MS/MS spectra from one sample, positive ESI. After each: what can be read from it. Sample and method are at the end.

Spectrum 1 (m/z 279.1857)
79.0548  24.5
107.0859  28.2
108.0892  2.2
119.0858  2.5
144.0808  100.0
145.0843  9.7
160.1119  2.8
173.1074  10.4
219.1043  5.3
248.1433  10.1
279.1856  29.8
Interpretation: Ion C19H23N2+, likely [M+H]+ of C19H22N2; structure open. Confidence 0.91. Eluted at 264 s.
Peak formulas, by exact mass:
- 79.0548 C6H7+
- 107.0859 C8H11+ (loss of C11H12N2)
- 144.0808 C10H10N+ (loss of C9H13N)
- 173.1074 C11H13N2+ (loss of C8H10)
- 248.1433 C18H18N+ (loss of CH5N)
- 279.1856 precursor
Ranked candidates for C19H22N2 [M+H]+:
- CCC1=CC2CC3c4[nH]c5ccccc5c4CCN(C2)C13 (0.33)
- CCC12C=CC3C(C1)c1[nH]c4ccccc4c1CCN3C2 (0.06)
- CC1=CCC2C(C1)CN1CCc3c([nH]c4ccccc34)C21 (0.05)
- CCC1=CC2CCC1N1CCc3c([nH]c4ccccc34)C21 (in silico) (0.03)
- not listed (0.53)

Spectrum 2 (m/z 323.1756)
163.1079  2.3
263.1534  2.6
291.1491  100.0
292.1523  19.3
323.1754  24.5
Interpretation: Ion C20H23N2O2+, likely [M+H]+ of C20H22N2O2; structure open. Confidence 1.00. Eluted at 262 s.
Peak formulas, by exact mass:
- 291.1491 C19H19N2O+ (loss of CH4O)
- 323.1754 precursor
Ranked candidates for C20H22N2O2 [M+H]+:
- Akuammicine, CC=C1CN2CCC34C(=C(C(=O)OC)C1CC23)Nc1ccccc14 (0.48)
- CC=C1CN2CCC34CC2C1C(C(=O)OC)=C3Nc1ccccc14 (0.06)
- not listed (0.46)

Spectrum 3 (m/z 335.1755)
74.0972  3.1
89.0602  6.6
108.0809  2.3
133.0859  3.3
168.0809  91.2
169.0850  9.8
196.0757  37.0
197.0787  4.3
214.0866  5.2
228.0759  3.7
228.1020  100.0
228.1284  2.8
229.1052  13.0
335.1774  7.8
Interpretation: Composition C21H23N2O2+; not identified further. Possibly formed in the source. Confidence 1.00. Eluted at 264 s.
Peak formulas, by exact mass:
- 168.0809 C12H10N+ (loss of C9H13NO2)
- 196.0757 C13H10NO+ (loss of C8H13NO)
- 214.0866 C13H12NO2+ (loss of C8H11N)
- 228.1020 C14H14NO2+ (loss of C7H9N)
- 335.1774 precursor

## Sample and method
MS platform: Q Exactive HF
Study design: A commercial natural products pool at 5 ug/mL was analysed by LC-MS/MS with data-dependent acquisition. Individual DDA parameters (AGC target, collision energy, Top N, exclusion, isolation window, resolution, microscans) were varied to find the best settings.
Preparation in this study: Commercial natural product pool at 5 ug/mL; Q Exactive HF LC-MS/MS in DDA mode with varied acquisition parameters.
Method: DDA, isolation window setting 3
Dose: 5 ug/mL
Material: commercial natural products pool
Data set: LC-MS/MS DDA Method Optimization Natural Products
Keywords: Natural compounds, Parameters, DDA
